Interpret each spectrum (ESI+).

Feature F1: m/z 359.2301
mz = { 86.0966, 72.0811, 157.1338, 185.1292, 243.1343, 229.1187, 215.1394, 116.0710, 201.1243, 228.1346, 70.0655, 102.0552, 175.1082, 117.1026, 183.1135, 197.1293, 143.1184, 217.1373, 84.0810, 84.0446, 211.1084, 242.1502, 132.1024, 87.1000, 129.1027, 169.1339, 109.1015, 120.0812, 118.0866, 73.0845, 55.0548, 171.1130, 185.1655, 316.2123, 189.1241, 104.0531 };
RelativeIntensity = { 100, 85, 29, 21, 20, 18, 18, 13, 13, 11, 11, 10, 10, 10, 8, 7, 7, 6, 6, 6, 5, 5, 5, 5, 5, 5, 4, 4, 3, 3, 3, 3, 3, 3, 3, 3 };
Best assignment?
C16H31N4O5+; most likely C16H30N4O5 as [M+H]+. No structure assigned. Estimated probability 0.98. RT 1.9 min.
Fragment ions: 70.0655 = C4H8N+; 72.0811 = C4H10N+; 84.0446 = C4H6NO+; 84.0810 = C5H10N+; 86.0966 = C5H12N+; 102.0552 = C4H8NO2+; 109.1015 = C8H13+; 116.0710 = C5H10NO2+; 117.1026 = C5H13N2O+; 120.0812 = C8H10N+; 129.1027 = C6H13N2O+; 132.1024 = C6H14NO2+; 143.1184 = C7H15N2O+; 157.1338 = C8H17N2O+; 169.1339 = C9H17N2O+; 175.1082 = C7H15N2O3+; 183.1135 = C9H15N2O2+; 185.1292 = C9H17N2O2+; 197.1293 = C10H17N2O2+; 201.1243 = C9H17N2O3+; 211.1084 = C10H15N2O3+; 215.1394 = C10H19N2O3+; 228.1346 = C10H18N3O3+; 229.1187 = C10H17N2O4+; 242.1502 = C11H20N3O3+; 243.1343 = C11H19N2O4+

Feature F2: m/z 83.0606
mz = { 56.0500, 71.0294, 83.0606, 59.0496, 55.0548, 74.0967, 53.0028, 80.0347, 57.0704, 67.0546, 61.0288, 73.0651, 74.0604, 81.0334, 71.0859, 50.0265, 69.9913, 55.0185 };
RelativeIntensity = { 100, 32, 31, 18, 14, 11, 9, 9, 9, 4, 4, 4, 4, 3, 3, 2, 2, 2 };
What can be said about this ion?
C4H7N2+; most likely C4H6N2 as [M+H]+. No structure assigned. Estimated probability 0.96. RT 2.0 min.
Fragment ions: 56.0500 = C3H6N+ (HCN lost); 83.0606 = C4H7N2+ (precursor)
Chance of each structure for C4H6N2 [M+H]+: Fomepizole, Cc1cn[nH]c1, p=0.31; 4-methylimidazole, Cc1cnc[nH]1, p=0.06; other, p=0.63

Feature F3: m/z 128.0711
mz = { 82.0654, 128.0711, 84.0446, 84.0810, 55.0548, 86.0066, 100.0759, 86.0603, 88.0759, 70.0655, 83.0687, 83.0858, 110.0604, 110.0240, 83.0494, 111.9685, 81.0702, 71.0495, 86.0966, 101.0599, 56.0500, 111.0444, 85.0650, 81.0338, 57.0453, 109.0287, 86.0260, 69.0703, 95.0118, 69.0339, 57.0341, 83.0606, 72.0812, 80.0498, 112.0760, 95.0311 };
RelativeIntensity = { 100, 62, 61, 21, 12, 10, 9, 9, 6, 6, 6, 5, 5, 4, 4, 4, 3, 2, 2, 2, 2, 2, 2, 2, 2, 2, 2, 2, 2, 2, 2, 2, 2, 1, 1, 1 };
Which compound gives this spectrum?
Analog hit: 5-aminopentanoate | NCCCCC(=O)O | [M+H-H2O]+ | delta +27.9949 | +CO. 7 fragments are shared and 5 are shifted. That gives C6H10NO2+. The scaffold is a hypothesis. RT 2.3 min.
Fragment ions: 55.0548 = C4H7+ (C2H3NO2 lost); 56.0500 = C3H6N+ (C3H4O2 lost); 57.0341 = C3H5O+ (C3H5NO lost); 72.0812 = C4H10N+ (C2O2 lost); 82.0654 = C5H8N+ (CH2O2 lost); 83.0494 = C5H7O+ (CH3NO lost); 84.0446 = C4H6NO+ (C2H4O lost); 85.0650 = C5H9O+ (HNCO lost); 86.0603 = C4H8NO+ (C2H2O lost); 100.0759 = C5H10NO+ (CO lost); 110.0604 = C6H8NO+ (H2O lost); 111.0444 = C6H7O2+ (NH3 lost); 128.0711 = C6H10NO2+ (precursor)

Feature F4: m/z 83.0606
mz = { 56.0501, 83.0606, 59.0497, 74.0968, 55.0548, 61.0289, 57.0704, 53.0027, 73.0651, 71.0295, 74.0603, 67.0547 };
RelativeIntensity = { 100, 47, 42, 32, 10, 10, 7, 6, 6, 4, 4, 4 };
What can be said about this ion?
The ion is C4H7N2+. Likely class: Azoles. Possibly formed in the source. Estimated probability 0.99. RT 2.4 min.
Fragment ions: 56.0501 = C3H6N+ (HCN lost); 83.0606 = C4H7N2+ (precursor)

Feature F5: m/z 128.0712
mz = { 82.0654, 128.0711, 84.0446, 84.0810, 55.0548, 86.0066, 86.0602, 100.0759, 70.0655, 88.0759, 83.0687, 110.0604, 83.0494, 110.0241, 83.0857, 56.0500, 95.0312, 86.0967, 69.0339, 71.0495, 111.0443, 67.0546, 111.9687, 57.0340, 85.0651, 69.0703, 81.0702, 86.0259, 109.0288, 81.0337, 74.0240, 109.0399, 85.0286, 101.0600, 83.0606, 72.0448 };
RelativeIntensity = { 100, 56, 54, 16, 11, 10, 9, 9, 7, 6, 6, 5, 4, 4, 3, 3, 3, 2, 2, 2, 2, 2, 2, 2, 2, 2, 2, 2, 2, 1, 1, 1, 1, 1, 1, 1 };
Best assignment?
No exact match. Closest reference: 5-aminopentanoate, NCCCCC(=O)O ([M+H-H2O]+ 100.0757), shifted by +27.9949 (+CO). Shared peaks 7, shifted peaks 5. That gives C6H10NO2+. Treat the relationship as a lead only. RT 2.5 min.
Fragment ions: 55.0548 = C4H7+ (C2H3NO2 lost); 56.0500 = C3H6N+ (C3H4O2 lost); 57.0340 = C3H5O+ (C3H5NO lost); 72.0448 = C3H6NO+ (C3H4O lost); 82.0654 = C5H8N+ (CH2O2 lost); 83.0494 = C5H7O+ (CH3NO lost); 84.0446 = C4H6NO+ (C2H4O lost); 85.0286 = C4H5O2+ (C2H5N lost); 85.0651 = C5H9O+ (HNCO lost); 86.0602 = C4H8NO+ (C2H2O lost); 100.0759 = C5H10NO+ (CO lost); 110.0604 = C6H8NO+ (H2O lost); 111.0443 = C6H7O2+ (NH3 lost); 128.0711 = C6H10NO2+ (precursor)

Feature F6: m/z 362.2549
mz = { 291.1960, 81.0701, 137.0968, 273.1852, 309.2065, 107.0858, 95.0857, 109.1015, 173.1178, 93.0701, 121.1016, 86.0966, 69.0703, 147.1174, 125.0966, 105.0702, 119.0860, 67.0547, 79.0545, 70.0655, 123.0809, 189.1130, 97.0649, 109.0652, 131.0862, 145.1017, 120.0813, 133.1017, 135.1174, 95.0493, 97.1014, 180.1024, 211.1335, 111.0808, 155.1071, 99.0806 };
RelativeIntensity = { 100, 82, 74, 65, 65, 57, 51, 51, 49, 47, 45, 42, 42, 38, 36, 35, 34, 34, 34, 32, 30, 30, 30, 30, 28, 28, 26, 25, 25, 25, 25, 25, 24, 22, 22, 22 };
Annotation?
The ion is C18H36NO6+. Estimated probability 1.00. RT 2.8 min.
Fragment ions: 67.0547 = C5H7+; 69.0703 = C5H9+; 79.0545 = C6H7+; 81.0701 = C6H9+; 93.0701 = C7H9+; 95.0493 = C6H7O+; 95.0857 = C7H11+; 97.0649 = C6H9O+; 97.1014 = C7H13+; 99.0806 = C6H11O+; 105.0702 = C8H9+; 107.0858 = C8H11+; 109.0652 = C7H9O+; 109.1015 = C8H13+; 111.0808 = C7H11O+; 119.0860 = C9H11+; 121.1016 = C9H13+; 123.0809 = C8H11O+; 125.0966 = C8H13O+; 131.0862 = C10H11+; 133.1017 = C10H13+; 135.1174 = C10H15+; 137.0968 = C9H13O+; 145.1017 = C11H13+; 147.1174 = C11H15+; 155.1071 = C9H15O2+; 173.1178 = C9H17O3+; 180.1024 = C10H14NO2+; 189.1130 = C9H17O4+; 273.1852 = C18H25O2+ (H11NO4 lost); 291.1960 = C18H27O3+ (H9NO3 lost); 309.2065 = C18H29O4+ (2 H2O + NH3 lost)

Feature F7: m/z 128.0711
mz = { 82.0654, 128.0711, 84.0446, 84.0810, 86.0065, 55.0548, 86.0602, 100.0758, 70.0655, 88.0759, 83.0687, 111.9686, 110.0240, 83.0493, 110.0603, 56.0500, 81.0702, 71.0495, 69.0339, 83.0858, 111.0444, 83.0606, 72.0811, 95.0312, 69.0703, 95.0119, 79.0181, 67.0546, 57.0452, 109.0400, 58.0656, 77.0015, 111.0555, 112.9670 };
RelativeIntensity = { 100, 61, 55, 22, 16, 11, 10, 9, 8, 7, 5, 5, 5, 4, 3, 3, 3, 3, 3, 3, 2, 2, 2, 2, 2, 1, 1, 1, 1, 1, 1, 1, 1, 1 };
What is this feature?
The ion is C6H10NO2+. Likely class: Carboxylic acids and derivatives. Estimated probability 1.00. RT 2.9 min.
Fragment ions: 55.0548 = C4H7+ (C2H3NO2 lost); 70.0655 = C4H8N+ (C2H2O2 lost); 82.0654 = C5H8N+ (CH2O2 lost); 84.0446 = C4H6NO+ (C2H4O lost); 84.0810 = C5H10N+ (CO2 lost); 86.0602 = C4H8NO+ (C2H2O lost); 100.0758 = C5H10NO+ (CO lost); 128.0711 = C6H10NO2+ (precursor)
Chance of each structure for C6H11NO3 [M+H-H2O]+: Allysine, NC(CCCC=O)C(=O)O, p=0.07; 5-oxo-norleucine, CC(=O)CCC(N)C(=O)O, p=0.04; 4-amino-5-oxohexanoic acid, CC(=O)C(N)CCC(=O)O, p=0.04; other, p=0.85

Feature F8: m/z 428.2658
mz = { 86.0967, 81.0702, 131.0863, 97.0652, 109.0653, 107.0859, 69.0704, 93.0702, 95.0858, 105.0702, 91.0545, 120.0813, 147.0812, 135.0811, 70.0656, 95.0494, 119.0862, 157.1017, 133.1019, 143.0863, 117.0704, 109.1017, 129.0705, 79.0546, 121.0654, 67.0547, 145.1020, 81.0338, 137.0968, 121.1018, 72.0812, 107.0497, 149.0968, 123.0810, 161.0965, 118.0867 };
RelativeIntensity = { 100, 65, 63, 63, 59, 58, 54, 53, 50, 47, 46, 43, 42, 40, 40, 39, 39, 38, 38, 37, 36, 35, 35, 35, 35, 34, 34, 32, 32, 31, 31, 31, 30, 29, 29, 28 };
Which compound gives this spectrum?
The ion is C22H38NO7+. Estimated probability 1.00. RT 3.2 min.
Fragment ions: 67.0547 = C5H7+; 69.0704 = C5H9+; 79.0546 = C6H7+; 81.0338 = C5H5O+; 81.0702 = C6H9+; 91.0545 = C7H7+; 93.0702 = C7H9+; 95.0494 = C6H7O+; 95.0858 = C7H11+; 97.0652 = C6H9O+; 105.0702 = C8H9+; 107.0497 = C7H7O+; 107.0859 = C8H11+; 109.0653 = C7H9O+; 109.1017 = C8H13+; 117.0704 = C9H9+; 119.0862 = C9H11+; 121.0654 = C8H9O+; 121.1018 = C9H13+; 123.0810 = C8H11O+; 129.0705 = C10H9+; 131.0863 = C10H11+; 133.1019 = C10H13+; 135.0811 = C9H11O+; 137.0968 = C9H13O+; 143.0863 = C11H11+; 145.1020 = C11H13+; 147.0812 = C10H11O+; 149.0968 = C10H13O+; 157.1017 = C12H13+; 161.0965 = C11H13O+

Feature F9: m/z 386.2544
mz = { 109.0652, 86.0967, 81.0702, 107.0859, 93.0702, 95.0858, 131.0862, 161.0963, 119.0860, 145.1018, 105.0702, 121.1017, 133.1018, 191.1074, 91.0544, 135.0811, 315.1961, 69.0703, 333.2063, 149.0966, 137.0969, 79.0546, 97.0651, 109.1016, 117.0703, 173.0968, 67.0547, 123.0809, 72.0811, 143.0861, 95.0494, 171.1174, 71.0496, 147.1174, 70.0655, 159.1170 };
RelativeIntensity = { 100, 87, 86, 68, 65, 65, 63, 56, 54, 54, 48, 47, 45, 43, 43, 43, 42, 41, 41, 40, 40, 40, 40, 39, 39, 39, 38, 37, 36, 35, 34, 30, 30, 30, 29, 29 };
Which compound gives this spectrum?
The ion is C20H36NO6+. Estimated probability 0.99. RT 3.2 min.
Fragment ions: 67.0547 = C5H7+; 69.0703 = C5H9+; 71.0496 = C4H7O+; 79.0546 = C6H7+; 81.0702 = C6H9+; 91.0544 = C7H7+; 93.0702 = C7H9+; 95.0494 = C6H7O+; 95.0858 = C7H11+; 97.0651 = C6H9O+; 105.0702 = C8H9+; 107.0859 = C8H11+; 109.0652 = C7H9O+; 109.1016 = C8H13+; 117.0703 = C9H9+; 119.0860 = C9H11+; 121.1017 = C9H13+; 123.0809 = C8H11O+; 131.0862 = C10H11+; 133.1018 = C10H13+; 135.0811 = C9H11O+; 137.0969 = C9H13O+; 143.0861 = C11H11+; 145.1018 = C11H13+; 147.1174 = C11H15+; 149.0966 = C10H13O+; 159.1170 = C12H15+; 161.0963 = C11H13O+; 171.1174 = C13H15+; 173.0968 = C12H13O+; 191.1074 = C12H15O2+; 315.1961 = C20H27O3+ (H9NO3 lost); 333.2063 = C20H29O4+ (2 H2O + NH3 lost)

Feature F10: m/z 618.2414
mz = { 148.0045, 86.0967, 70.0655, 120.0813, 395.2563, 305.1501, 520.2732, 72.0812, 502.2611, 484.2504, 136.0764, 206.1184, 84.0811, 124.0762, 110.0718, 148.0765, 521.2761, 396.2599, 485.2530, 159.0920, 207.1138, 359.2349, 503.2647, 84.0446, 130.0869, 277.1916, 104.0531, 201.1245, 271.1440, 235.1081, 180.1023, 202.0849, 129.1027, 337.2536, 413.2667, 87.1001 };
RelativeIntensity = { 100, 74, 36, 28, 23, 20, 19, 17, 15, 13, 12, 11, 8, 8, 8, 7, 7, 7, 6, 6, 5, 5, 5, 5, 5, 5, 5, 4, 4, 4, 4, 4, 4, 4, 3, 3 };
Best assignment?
C26H45NNaO10S2+; most likely C26H45NO10S2 as [M+Na]+. No structure assigned. Likely class: Steroids and steroid derivatives. Estimated probability 0.95. RT 3.3 min.
Fragment ions: 70.0655 = C4H8N+; 72.0812 = C4H10N+; 84.0446 = C4H6NO+; 84.0811 = C5H10N+; 86.0967 = C5H12N+; 104.0531 = C4H10NS+; 120.0813 = C8H10N+; 124.0762 = C7H10NO+; 130.0869 = C6H12NO2+; 136.0764 = C8H10NO+; 148.0045 = C2H7NNaO3S+; 148.0765 = C9H10NO+; 206.1184 = C12H16NO2+; 484.2504 = C25H40O7S+•; 502.2611 = C25H42O8S+•; 520.2732 = C26H43NNaO6S+ (H2O4S lost)
Chance of each structure for C26H45NO10S2 [M+Na]+: CC(CCC(=O)NCCS(=O)(=O)O)C1CCC2C3C(OS(=O)(=O)O)CC4CC(O)CCC4(C)C3CC(O)C12C, p=0.10; 3-Sulfocholyltaurine, CC(CCC(=O)NCCS(=O)(=O)O)C1CCC2C3C(O)CC4CC(OS(=O)(=O)O)CCC4(C)C3CC(O)C12C, p=0.09; CC(CCC(=O)NCCS(=O)(=O)O)C1CCC2C3C(OS(=O)(=O)O)C(O)C4CC(O)CCC4(C)C3CCC12C, p=0.06; other, p=0.75

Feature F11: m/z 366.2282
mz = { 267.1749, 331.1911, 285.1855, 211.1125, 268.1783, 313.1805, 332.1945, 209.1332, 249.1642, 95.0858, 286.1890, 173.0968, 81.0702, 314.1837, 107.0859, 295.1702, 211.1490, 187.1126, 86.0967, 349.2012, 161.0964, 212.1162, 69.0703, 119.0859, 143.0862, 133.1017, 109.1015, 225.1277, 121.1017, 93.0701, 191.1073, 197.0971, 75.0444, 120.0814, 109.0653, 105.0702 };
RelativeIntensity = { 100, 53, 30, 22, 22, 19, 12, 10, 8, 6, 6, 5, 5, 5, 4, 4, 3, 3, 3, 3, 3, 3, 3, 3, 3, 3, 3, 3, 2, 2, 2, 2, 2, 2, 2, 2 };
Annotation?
C20H32NO5+; most likely C20H28O5 as [M+NH4]+. No structure assigned. Likely class: Prenol lipids. Estimated probability 0.94. RT 3.4 min.
Fragment ions: 81.0702 = C6H9+; 95.0858 = C7H11+; 107.0859 = C8H11+; 173.0968 = C12H13O+; 249.1642 = C19H21+; 267.1749 = C19H23O+ (CH9NO4 lost); 285.1855 = C19H25O2+ (CH7NO3 lost); 313.1805 = C20H25O3+ (2 H2O + NH3 lost); 331.1911 = C20H27O4+ (H2O + NH3 lost)

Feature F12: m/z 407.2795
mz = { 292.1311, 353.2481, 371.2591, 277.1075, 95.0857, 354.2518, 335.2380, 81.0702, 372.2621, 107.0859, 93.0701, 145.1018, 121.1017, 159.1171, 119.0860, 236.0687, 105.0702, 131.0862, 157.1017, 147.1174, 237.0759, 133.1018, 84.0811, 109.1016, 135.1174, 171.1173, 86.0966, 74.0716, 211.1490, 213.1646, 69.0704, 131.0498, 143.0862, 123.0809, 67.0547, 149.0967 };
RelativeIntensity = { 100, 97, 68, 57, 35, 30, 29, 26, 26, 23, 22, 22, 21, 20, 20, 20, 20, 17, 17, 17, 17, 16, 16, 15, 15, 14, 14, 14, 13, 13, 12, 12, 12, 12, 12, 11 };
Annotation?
Formula only (level 4): ion C24H39O5+; adduct uncertain. RT 3.6 min.
Fragment ions: 67.0547 = C5H7+; 69.0704 = C5H9+; 81.0702 = C6H9+; 93.0701 = C7H9+; 95.0857 = C7H11+; 105.0702 = C8H9+; 107.0859 = C8H11+; 109.1016 = C8H13+; 119.0860 = C9H11+; 121.1017 = C9H13+; 123.0809 = C8H11O+; 131.0498 = C9H7O+; 131.0862 = C10H11+; 133.1018 = C10H13+; 135.1174 = C10H15+; 143.0862 = C11H11+; 145.1018 = C11H13+; 147.1174 = C11H15+; 149.0967 = C10H13O+; 157.1017 = C12H13+; 159.1171 = C12H15+; 171.1173 = C13H15+; 211.1490 = C16H19+; 213.1646 = C16H21+; 237.0759 = C12H13O5+; 335.2380 = C24H31O+ (H8O4 lost); 353.2481 = C24H33O2+ (3 H2O lost); 371.2591 = C24H35O3+ (2 H2O lost)

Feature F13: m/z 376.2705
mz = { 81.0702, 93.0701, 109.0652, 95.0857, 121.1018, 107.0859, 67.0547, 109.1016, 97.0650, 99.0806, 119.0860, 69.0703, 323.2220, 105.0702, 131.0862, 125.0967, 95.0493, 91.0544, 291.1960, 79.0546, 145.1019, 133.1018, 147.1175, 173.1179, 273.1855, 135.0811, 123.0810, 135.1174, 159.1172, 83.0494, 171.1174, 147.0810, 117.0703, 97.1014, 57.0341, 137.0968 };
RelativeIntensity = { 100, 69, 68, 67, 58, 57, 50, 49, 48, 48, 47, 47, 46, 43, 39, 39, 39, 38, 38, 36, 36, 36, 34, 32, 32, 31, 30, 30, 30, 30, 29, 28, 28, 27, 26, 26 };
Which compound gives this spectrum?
C19H38NO6+; most likely C19H34O6 as [M+NH4]+. No structure assigned. Estimated probability 0.98. RT 3.6 min.
Fragment ions: 57.0341 = C3H5O+; 67.0547 = C5H7+; 69.0703 = C5H9+; 79.0546 = C6H7+; 81.0702 = C6H9+; 83.0494 = C5H7O+; 91.0544 = C7H7+; 93.0701 = C7H9+; 95.0493 = C6H7O+; 95.0857 = C7H11+; 97.0650 = C6H9O+; 97.1014 = C7H13+; 99.0806 = C6H11O+; 105.0702 = C8H9+; 107.0859 = C8H11+; 109.0652 = C7H9O+; 109.1016 = C8H13+; 117.0703 = C9H9+; 119.0860 = C9H11+; 121.1018 = C9H13+; 123.0810 = C8H11O+; 125.0967 = C8H13O+; 131.0862 = C10H11+; 133.1018 = C10H13+; 135.0811 = C9H11O+; 135.1174 = C10H15+; 137.0968 = C9H13O+; 145.1019 = C11H13+; 147.0810 = C10H11O+; 147.1175 = C11H15+; 159.1172 = C12H15+; 171.1174 = C13H15+; 173.1179 = C9H17O3+; 273.1855 = C18H25O2+; 291.1960 = C18H27O3+ (CH11NO3 lost); 323.2220 = C19H31O4+ (2 H2O + NH3 lost)

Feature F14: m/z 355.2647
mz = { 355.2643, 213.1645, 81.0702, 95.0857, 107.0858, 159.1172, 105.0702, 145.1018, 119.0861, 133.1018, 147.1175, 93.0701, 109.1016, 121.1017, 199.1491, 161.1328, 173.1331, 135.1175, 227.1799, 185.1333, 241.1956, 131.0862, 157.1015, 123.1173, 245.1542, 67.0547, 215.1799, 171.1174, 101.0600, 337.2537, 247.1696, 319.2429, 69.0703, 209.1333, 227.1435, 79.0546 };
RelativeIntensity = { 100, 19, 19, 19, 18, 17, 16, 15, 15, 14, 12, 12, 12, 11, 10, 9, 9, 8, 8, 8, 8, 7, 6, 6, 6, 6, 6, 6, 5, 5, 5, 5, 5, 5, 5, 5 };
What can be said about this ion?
The ion is C24H35O2+. Likely class: Steroids and steroid derivatives. Possibly formed in the source. Estimated probability 1.00. RT 3.6 min.
Fragment ions: 67.0547 = C5H7+; 69.0703 = C5H9+; 79.0546 = C6H7+; 81.0702 = C6H9+; 93.0701 = C7H9+; 95.0857 = C7H11+; 101.0600 = C5H9O2+; 105.0702 = C8H9+; 107.0858 = C8H11+; 109.1016 = C8H13+; 119.0861 = C9H11+; 121.1017 = C9H13+; 123.1173 = C9H15+; 131.0862 = C10H11+; 133.1018 = C10H13+; 135.1175 = C10H15+; 145.1018 = C11H13+; 147.1175 = C11H15+; 157.1015 = C12H13+; 159.1172 = C12H15+; 161.1328 = C12H17+; 171.1174 = C13H15+; 173.1331 = C13H17+; 185.1333 = C14H17+; 199.1491 = C15H19+; 209.1333 = C16H17+; 213.1645 = C16H21+; 215.1799 = C16H23+; 227.1435 = C16H19O+; 227.1799 = C17H23+; 241.1956 = C18H25+; 245.1542 = C16H21O2+; 247.1696 = C16H23O2+; 319.2429 = C24H31+ (2 H2O lost); 337.2537 = C24H33O+ (H2O lost); 355.2643 = C24H35O2+ (precursor)

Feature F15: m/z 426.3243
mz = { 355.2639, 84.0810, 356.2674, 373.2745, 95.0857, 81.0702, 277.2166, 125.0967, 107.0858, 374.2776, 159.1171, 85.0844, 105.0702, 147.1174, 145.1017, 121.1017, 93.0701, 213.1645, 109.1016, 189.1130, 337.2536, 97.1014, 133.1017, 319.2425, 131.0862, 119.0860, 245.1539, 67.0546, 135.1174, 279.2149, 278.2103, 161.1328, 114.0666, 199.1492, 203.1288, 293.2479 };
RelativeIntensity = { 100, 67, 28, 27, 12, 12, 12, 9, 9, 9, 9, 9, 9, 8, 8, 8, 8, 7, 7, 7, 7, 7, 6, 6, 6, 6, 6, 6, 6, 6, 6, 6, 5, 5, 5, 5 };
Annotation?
The ion is C24H44NO5+. Likely class: Steroids and steroid derivatives. Estimated probability 1.00. RT 3.7 min.
Fragment ions: 67.0546 = C5H7+; 81.0702 = C6H9+; 93.0701 = C7H9+; 95.0857 = C7H11+; 97.1014 = C7H13+; 105.0702 = C8H9+; 107.0858 = C8H11+; 109.1016 = C8H13+; 119.0860 = C9H11+; 121.1017 = C9H13+; 125.0967 = C8H13O+; 131.0862 = C10H11+; 133.1017 = C10H13+; 135.1174 = C10H15+; 145.1017 = C11H13+; 147.1174 = C11H15+; 159.1171 = C12H15+; 161.1328 = C12H17+; 189.1130 = C9H17O4+; 199.1492 = C15H19+; 203.1288 = C10H19O4+; 213.1645 = C16H21+; 277.2166 = C18H29O2+; 293.2479 = C19H33O2+; 337.2536 = C24H33O+ (H11NO4 lost); 355.2639 = C24H35O2+ (H9NO3 lost); 373.2745 = C24H37O3+ (2 H2O + NH3 lost)

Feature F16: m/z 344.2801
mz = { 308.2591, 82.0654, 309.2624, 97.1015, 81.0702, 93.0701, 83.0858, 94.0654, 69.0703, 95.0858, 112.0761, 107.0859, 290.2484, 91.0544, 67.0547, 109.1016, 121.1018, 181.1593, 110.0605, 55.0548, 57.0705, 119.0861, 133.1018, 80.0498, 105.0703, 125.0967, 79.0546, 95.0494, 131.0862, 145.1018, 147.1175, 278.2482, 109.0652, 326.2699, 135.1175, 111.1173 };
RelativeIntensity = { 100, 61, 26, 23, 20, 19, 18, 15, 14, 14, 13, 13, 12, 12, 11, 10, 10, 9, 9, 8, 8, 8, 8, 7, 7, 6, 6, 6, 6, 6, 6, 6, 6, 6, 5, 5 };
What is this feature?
The ion is C19H38NO4+. Estimated probability 0.99. RT 3.7 min.
Fragment ions: 55.0548 = C4H7+; 57.0705 = C4H9+; 67.0547 = C5H7+; 69.0703 = C5H9+; 79.0546 = C6H7+; 80.0498 = C5H6N+; 81.0702 = C6H9+; 82.0654 = C5H8N+; 83.0858 = C6H11+; 91.0544 = C7H7+; 93.0701 = C7H9+; 94.0654 = C6H8N+; 95.0494 = C6H7O+; 95.0858 = C7H11+; 97.1015 = C7H13+; 105.0703 = C8H9+; 107.0859 = C8H11+; 109.0652 = C7H9O+; 109.1016 = C8H13+; 110.0605 = C6H8NO+; 111.1173 = C8H15+; 112.0761 = C6H10NO+; 119.0861 = C9H11+; 121.1018 = C9H13+; 125.0967 = C8H13O+; 131.0862 = C10H11+; 133.1018 = C10H13+; 135.1175 = C10H15+; 145.1018 = C11H13+; 147.1175 = C11H15+; 181.1593 = C12H21O+; 278.2482 = C18H32NO+ (CH6O3 lost); 290.2484 = C19H32NO+ (3 H2O lost); 308.2591 = C19H34NO2+ (2 H2O lost); 326.2699 = C19H36NO3+ (H2O lost)

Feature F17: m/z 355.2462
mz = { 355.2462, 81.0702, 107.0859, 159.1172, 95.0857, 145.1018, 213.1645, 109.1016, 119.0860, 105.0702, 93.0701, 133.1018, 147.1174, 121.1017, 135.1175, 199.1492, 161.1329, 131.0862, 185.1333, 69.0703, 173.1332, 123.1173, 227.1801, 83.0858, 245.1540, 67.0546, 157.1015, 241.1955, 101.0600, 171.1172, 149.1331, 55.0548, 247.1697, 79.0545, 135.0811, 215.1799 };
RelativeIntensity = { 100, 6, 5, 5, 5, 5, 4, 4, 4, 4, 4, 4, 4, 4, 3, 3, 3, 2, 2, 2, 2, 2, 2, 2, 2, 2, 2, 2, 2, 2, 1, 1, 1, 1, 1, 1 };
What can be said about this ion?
C18H36NaO5+; most likely C18H36O5 as [M+Na]+. No structure assigned. Likely class: Fatty Acyls. Another ion of the same compound would help confirm this. Estimated probability 0.92. RT 3.7 min.
Fragment ions: 55.0548 = C4H7+; 67.0546 = C5H7+; 69.0703 = C5H9+; 79.0545 = C6H7+; 81.0702 = C6H9+; 83.0858 = C6H11+; 93.0701 = C7H9+; 95.0857 = C7H11+; 101.0600 = C5H9O2+; 105.0702 = C8H9+; 107.0859 = C8H11+; 109.1016 = C8H13+; 119.0860 = C9H11+; 121.1017 = C9H13+; 123.1173 = C9H15+; 131.0862 = C10H11+; 133.1018 = C10H13+; 135.0811 = C9H11O+; 135.1175 = C10H15+; 145.1018 = C11H13+; 147.1174 = C11H15+; 149.1331 = C11H17+; 157.1015 = C12H13+; 159.1172 = C12H15+; 161.1329 = C12H17+; 171.1172 = C13H15+; 173.1332 = C13H17+; 185.1333 = C14H17+; 199.1492 = C15H19+; 213.1645 = C16H21+; 215.1799 = C16H23+; 227.1801 = C17H23+; 355.2462 = C18H36NaO5+ (precursor)

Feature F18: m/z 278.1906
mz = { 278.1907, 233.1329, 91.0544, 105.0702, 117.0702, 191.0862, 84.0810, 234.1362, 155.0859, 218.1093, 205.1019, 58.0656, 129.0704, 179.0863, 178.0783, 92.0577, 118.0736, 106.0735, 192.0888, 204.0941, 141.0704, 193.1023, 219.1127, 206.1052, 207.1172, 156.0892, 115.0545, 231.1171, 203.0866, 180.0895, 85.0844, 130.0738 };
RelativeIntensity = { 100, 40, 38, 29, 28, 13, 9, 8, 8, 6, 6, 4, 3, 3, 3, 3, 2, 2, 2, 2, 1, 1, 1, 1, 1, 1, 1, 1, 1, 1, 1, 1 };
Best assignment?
Amitriptyline, C20H23N, [M+H]+, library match (level 2). SMILES CN(C)CCC=C1c2ccccc2CCc2ccccc21. Class: Benzenoids > Dibenzocycloheptenes. RT 3.7 min.
Fragment ions: 58.0656 = C3H8N+ dimethyliminium; 84.0810 = C5H10N+; 91.0544 = C7H7+ benzyl/tropylium; 105.0702 = C8H9+; 115.0545 = C9H7+; 117.0702 = C9H9+; 129.0704 = C10H9+; 141.0704 = C11H9+; 155.0859 = C12H11+; 179.0863 = C14H11+ (C6H13N lost); 191.0862 = C15H11+ (C5H13N lost); 193.1023 = C15H13+ (C5H11N lost); 205.1019 = C16H13+ (C4H11N lost); 207.1172 = C16H15+ (C4H9N lost); 218.1093 = C17H14+•; 233.1329 = C18H17+ (C2H7N lost); 278.1907 = C20H24N+ (precursor)

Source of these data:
Species: Mus musculus
Acquired on: Q-Exactive
This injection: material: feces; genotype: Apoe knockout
Data set: ApoEKO IHC mousegut
Repository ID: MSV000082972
